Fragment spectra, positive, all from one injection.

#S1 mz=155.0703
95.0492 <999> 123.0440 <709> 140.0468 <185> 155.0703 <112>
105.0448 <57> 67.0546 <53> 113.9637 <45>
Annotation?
Ion formula C8H11O3+; adduct and structure open. Possibly formed in the source. RT 161 s.
Fragment ions: 67.0546 = C5H7+; 95.0492 = C6H7O+; 123.0440 = C7H7O2+; 140.0468 = C7H8O3+•; 155.0703 = C8H11O3+ (precursor)

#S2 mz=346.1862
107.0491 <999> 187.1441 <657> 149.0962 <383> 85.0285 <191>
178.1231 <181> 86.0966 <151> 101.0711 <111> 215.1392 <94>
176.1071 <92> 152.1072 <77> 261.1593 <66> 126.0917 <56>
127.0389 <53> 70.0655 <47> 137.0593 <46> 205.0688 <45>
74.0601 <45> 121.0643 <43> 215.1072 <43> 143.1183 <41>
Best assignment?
Likely formula C16H24O7 ([M+NH4]+, ion C16H28NO7+). RT 157 s.
Fragment ions: 85.0285 = C4H5O2+; 107.0491 = C7H7O+; 121.0643 = C8H9O+; 127.0389 = C6H7O3+; 137.0593 = C8H9O2+; 149.0962 = C10H13O+; 152.1072 = C9H14NO+; 176.1071 = C11H14NO+; 178.1231 = C11H16NO+; 215.1072 = C14H15O2+
Possible structures for C16H24O7 [M+NH4]+ (probability): Rhododendrin, CC(CCc1ccc(O)cc1)OC1OC(CO)C(O)C(O)C1O: 42%; CC(O)CCc1ccc(OC2OC(CO)C(O)C(O)C2O)cc1: 18%; other: 40%

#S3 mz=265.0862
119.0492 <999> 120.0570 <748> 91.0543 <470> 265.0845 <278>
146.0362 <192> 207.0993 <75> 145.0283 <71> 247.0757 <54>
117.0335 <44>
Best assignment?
Ion formula C17H13O3+; adduct and structure open. RT 162 s.
Fragment ions: 91.0543 = C7H7+; 117.0335 = C8H5O+; 119.0492 = C8H7O+; 120.0570 = C8H8O+•; 145.0283 = C9H5O2+; 146.0362 = C9H6O2+•; 247.0757 = C17H11O2+; 265.0845 = C17H13O3+ (precursor)

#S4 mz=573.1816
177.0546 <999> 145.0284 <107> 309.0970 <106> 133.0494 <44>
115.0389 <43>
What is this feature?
Ion formula probably C25H33O15+. RT 153 s.
Fragment ions: 115.0389 = C5H7O3+; 133.0494 = C5H9O4+; 145.0284 = C9H5O2+; 177.0546 = C10H9O3+; 309.0970 = C15H17O7+

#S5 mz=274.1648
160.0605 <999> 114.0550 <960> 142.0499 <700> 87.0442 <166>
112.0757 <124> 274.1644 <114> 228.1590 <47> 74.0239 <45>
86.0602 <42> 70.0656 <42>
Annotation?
Likely formula C13H23NO5 ([M+H]+, ion C13H24NO5+). Likely class: Carboxylic acids and derivatives. RT 147 s.
Fragment ions: 70.0656 = C4H8N+; 74.0239 = C2H4NO2+; 86.0602 = C4H8NO+; 87.0442 = C4H7O2+; 112.0757 = C6H10NO+; 114.0550 = C5H8NO2+; 142.0499 = C6H8NO3+; 160.0605 = C6H10NO4+; 228.1590 = C12H22NO3+; 274.1644 = C13H24NO5+ (precursor)
Possible structures for C13H23NO5 [M+H]+ (probability): CCCCCC(=O)CC(NCCCC(=O)O)C(=O)O (in silico): 21%; other: 79%

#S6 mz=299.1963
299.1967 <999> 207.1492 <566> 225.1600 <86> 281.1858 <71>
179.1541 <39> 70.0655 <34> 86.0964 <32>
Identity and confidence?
Ion formula probably C15H27N2O4+. RT 148 s.
Fragment ions: 70.0655 = C4H8N+; 86.0964 = C5H12N+; 179.1541 = C11H19N2+; 207.1492 = C12H19N2O+; 225.1600 = C12H21N2O2+; 281.1858 = C15H25N2O3+; 299.1967 = C15H27N2O4+ (precursor)

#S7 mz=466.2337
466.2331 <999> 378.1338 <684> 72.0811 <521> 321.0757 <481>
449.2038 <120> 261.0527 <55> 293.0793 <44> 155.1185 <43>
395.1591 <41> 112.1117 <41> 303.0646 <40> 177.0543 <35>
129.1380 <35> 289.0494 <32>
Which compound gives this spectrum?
Level 4: C26H32N3O5+. RT 158 s.
Fragment ions: 72.0811 = C4H10N+; 112.1117 = C7H14N+; 129.1380 = C7H17N2+; 155.1185 = C8H15N2O+; 177.0543 = C10H9O3+; 321.0757 = C19H13O5+; 378.1338 = C22H20NO5+; 395.1591 = C22H23N2O5+; 466.2331 = C26H32N3O5+ (precursor)

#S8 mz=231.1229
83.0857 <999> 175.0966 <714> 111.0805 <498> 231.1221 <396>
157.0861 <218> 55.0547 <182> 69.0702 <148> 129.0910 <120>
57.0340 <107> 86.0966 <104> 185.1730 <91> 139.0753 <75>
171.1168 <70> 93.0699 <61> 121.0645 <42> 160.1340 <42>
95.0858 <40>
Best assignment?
Formula only (level 4): C11H18O5, [M+H]+. RT 163 s.
Fragment ions: 55.0547 = C4H7+; 57.0340 = C3H5O+; 69.0702 = C5H9+; 83.0857 = C6H11+; 93.0699 = C7H9+; 95.0858 = C7H11+; 111.0805 = C7H11O+; 121.0645 = C8H9O+; 129.0910 = C7H13O2+; 139.0753 = C8H11O2+; 157.0861 = C8H13O3+; 175.0966 = C8H15O4+; 231.1221 = C11H19O5+ (precursor)

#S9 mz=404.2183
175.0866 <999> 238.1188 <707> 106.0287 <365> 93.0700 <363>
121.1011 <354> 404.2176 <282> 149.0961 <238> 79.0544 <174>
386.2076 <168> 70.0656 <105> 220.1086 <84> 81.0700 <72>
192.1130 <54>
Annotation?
Ion formula probably C21H30N3O5+. RT 161 s.
Fragment ions: 70.0656 = C4H8N+; 79.0544 = C6H7+; 81.0700 = C6H9+; 93.0700 = C7H9+; 106.0287 = C6H4NO+; 121.1011 = C9H13+; 149.0961 = C10H13O+; 175.0866 = C10H11N2O+; 192.1130 = C10H14N3O+; 220.1086 = C11H14N3O2+; 238.1188 = C11H16N3O3+; 386.2076 = C21H28N3O4+; 404.2176 = C21H30N3O5+ (precursor)

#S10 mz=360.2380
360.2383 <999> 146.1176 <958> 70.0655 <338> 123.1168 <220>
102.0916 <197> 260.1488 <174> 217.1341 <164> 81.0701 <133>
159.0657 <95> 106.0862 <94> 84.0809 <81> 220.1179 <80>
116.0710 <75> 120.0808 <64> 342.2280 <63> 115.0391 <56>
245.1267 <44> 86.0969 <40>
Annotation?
Likely formula C18H33NO6 ([M+H]+, ion C18H34NO6+). RT 148 s.
Fragment ions: 70.0655 = C4H8N+; 81.0701 = C6H9+; 84.0809 = C5H10N+; 86.0969 = C5H12N+; 102.0916 = C5H12NO+; 106.0862 = C4H12NO2+; 115.0391 = C5H7O3+; 116.0710 = C5H10NO2+; 120.0808 = C8H10N+; 123.1168 = C9H15+; 146.1176 = C7H16NO2+; 159.0657 = C7H11O4+; 220.1179 = C9H18NO5+; 260.1488 = C12H22NO5+; 342.2280 = C18H32NO5+; 360.2383 = C18H34NO6+ (precursor)
Possible structures for C18H33NO6 [M+H]+ (probability): COC(=O)CCC(=O)OC1CC(C)(C)N(OCC(C)(C)O)C(C)(C)C1: 4%; CC(C)(O)CON1C(C)(C)CC(OC(=O)CCCC(=O)O)CC1(C)C: 3%; CC1(C)CC(O)CC(C)(C)N1CCOCCOC(=O)CCCC(=O)O (in silico): 3%; other: 90%

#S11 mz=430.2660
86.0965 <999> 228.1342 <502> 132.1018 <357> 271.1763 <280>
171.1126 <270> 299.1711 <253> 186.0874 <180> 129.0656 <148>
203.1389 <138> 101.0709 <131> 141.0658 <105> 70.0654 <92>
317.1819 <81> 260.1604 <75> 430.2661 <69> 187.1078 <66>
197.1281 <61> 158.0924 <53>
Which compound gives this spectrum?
Likely formula C19H35N5O6 ([M+H]+, ion C19H36N5O6+). RT 146 s.
Fragment ions: 70.0654 = C4H8N+; 86.0965 = C5H12N+; 101.0709 = C4H9N2O+; 129.0656 = C5H9N2O2+; 132.1018 = C6H14NO2+; 141.0658 = C6H9N2O2+; 158.0924 = C6H12N3O2+; 171.1126 = C8H15N2O2+; 186.0874 = C7H12N3O3+; 187.1078 = C8H15N2O3+; 197.1281 = C10H17N2O2+; 203.1389 = C9H19N2O3+; 228.1342 = C10H18N3O3+; 260.1604 = C11H22N3O4+; 271.1763 = C12H23N4O3+; 299.1711 = C13H23N4O4+; 317.1819 = C13H25N4O5+; 430.2661 = C19H36N5O6+ (precursor)

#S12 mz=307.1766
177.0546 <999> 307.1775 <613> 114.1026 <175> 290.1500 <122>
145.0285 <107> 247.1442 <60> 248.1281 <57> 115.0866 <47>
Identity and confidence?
C15H22N4O3, [M+H]+: Feruloyl agmatine or an isomer (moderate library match). C(N)(N)=NCCCCNC(=O)C=Cc1ccc(O)c(OC)c1. RT 148 s.
Fragment ions: 114.1026 = C5H12N3+; 145.0285 = C9H5O2+; 177.0546 = C10H9O3+; 307.1775 = C15H23N4O3+ (precursor)

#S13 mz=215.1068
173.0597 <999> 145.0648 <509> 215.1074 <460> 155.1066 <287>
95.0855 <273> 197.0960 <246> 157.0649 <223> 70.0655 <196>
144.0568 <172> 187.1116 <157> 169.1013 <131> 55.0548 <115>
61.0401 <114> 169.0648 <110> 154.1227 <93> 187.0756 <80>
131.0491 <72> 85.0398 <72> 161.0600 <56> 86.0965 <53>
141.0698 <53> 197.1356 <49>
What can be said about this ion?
Level 4: C14H15O2+. RT 156 s.
Fragment ions: 55.0548 = C4H7+; 95.0855 = C7H11+; 131.0491 = C9H7O+; 141.0698 = C11H9+; 144.0568 = C10H8O+•; 145.0648 = C10H9O+; 157.0649 = C11H9O+; 161.0600 = C10H9O2+; 169.0648 = C12H9O+; 169.1013 = C13H13+; 173.0597 = C11H9O2+; 187.0756 = C12H11O2+; 187.1116 = C13H15O+; 197.0960 = C14H13O+; 215.1074 = C14H15O2+ (precursor)

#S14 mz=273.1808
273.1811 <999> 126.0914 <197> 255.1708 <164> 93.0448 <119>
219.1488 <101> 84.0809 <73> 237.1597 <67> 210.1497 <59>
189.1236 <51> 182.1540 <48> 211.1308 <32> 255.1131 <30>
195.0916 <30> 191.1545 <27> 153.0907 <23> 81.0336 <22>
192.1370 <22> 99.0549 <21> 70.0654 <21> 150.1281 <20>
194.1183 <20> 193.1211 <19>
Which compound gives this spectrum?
Likely formula C13H24N2O4 ([M+H]+, ion C13H25N2O4+). RT 148 s.
Fragment ions: 70.0654 = C4H8N+; 81.0336 = C5H5O+; 84.0809 = C5H10N+; 93.0448 = C5H5N2+; 99.0549 = C4H7N2O+; 126.0914 = C7H12NO+; 150.1281 = C10H16N+; 153.0907 = C9H13O2+; 182.1540 = C11H20NO+; 189.1236 = C8H17N2O3+; 191.1545 = C12H19N2+; 194.1183 = C11H16NO2+; 210.1497 = C12H20NO2+; 219.1488 = C13H19N2O+; 237.1597 = C13H21N2O2+; 255.1708 = C13H23N2O3+; 273.1811 = C13H25N2O4+ (precursor)
Possible structures for C13H24N2O4 [M+H]+ (probability): CC(=O)N1CCC(NC2CC(CO)C(O)C2O)CC1: 34%; other: 66%

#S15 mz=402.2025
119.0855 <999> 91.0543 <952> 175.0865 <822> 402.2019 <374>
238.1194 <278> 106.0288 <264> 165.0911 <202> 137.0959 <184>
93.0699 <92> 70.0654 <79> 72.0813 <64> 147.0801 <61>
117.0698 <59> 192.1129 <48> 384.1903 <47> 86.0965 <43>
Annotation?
Ion formula probably C21H28N3O5+. RT 163 s.
Fragment ions: 70.0654 = C4H8N+; 72.0813 = C4H10N+; 86.0965 = C5H12N+; 91.0543 = C7H7+; 93.0699 = C7H9+; 106.0288 = C6H4NO+; 117.0698 = C9H9+; 119.0855 = C9H11+; 137.0959 = C9H13O+; 147.0801 = C10H11O+; 165.0911 = C10H13O2+; 175.0865 = C10H11N2O+; 192.1129 = C10H14N3O+; 238.1194 = C11H16N3O3+; 402.2019 = C21H28N3O5+ (precursor)

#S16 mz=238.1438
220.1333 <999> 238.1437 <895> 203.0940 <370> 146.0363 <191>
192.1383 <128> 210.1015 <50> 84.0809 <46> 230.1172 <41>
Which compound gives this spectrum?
Likely formula C13H19NO3 ([M+H]+, ion C13H20NO3+). RT 163 s.
Fragment ions: 84.0809 = C5H10N+; 192.1383 = C12H18NO+; 220.1333 = C13H18NO2+; 238.1437 = C13H20NO3+ (precursor)

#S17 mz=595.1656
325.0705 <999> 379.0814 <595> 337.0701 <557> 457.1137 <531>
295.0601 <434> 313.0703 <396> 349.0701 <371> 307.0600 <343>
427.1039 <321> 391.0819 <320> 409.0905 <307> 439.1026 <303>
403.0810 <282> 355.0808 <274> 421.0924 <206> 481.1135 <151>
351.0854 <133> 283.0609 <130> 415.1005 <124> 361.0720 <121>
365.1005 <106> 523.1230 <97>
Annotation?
Ion formula C27H31O15+; adduct and structure open. RT 155 s.
Fragment ions: 283.0609 = C16H11O5+; 295.0601 = C17H11O5+; 307.0600 = C18H11O5+; 313.0703 = C17H13O6+; 325.0705 = C18H13O6+; 337.0701 = C19H13O6+; 351.0854 = C20H15O6+; 355.0808 = C19H15O7+; 457.1137 = C23H21O10+; 481.1135 = C25H21O10+; 523.1230 = C27H23O11+

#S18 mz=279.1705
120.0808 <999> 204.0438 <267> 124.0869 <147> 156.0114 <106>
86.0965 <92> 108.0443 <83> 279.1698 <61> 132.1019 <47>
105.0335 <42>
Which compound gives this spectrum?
Likely formula C15H22N2O3 ([M+H]+, ion C15H23N2O3+). Likely class: Carboxylic acids and derivatives. RT 150 s.
Fragment ions: 86.0965 = C5H12N+; 105.0335 = C7H5O+; 108.0443 = C6H6NO+; 120.0808 = C8H10N+; 132.1019 = C6H14NO2+; 279.1698 = C15H23N2O3+ (precursor)
Possible structures for C15H22N2O3 [M+H]+ (probability): H-Phe-Leu-OH, CC(C)CC(NC(=O)C(N)Cc1ccccc1)C(=O)O: 6%; Phenylalanylisoleucine, CCC(C)C(NC(=O)C(N)Cc1ccccc1)C(=O)O: 4%; other: 90%

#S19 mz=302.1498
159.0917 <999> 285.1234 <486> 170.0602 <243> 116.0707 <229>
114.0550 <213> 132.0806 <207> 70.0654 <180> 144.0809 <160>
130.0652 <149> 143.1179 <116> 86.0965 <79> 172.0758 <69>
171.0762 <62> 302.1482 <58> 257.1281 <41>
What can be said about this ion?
C16H19N3O3, [M+H]+: trp-pro or an isomer (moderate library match). NC(Cc1c[nH]c2ccccc12)C(=O)N1CCCC1C(=O)O. RT 155 s.
Fragment ions: 132.0806 = C9H10N+; 144.0809 = C10H10N+; 159.0917 = C10H11N2+; 170.0602 = C11H8NO+; 257.1281 = C15H17N2O2+; 285.1234 = C16H17N2O3+; 302.1482 = C16H20N3O3+ (precursor)

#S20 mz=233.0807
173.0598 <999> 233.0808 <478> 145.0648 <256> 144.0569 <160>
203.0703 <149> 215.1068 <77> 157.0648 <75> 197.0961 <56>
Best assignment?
Ion formula C13H13O4+; adduct and structure open. RT 156 s.
Fragment ions: 144.0569 = C10H8O+•; 145.0648 = C10H9O+; 157.0648 = C11H9O+; 173.0598 = C11H9O2+; 203.0703 = C12H11O3+; 233.0808 = C13H13O4+ (precursor)

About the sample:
Source given for the study: environmental samples
MS platform: Q Exactive
Method: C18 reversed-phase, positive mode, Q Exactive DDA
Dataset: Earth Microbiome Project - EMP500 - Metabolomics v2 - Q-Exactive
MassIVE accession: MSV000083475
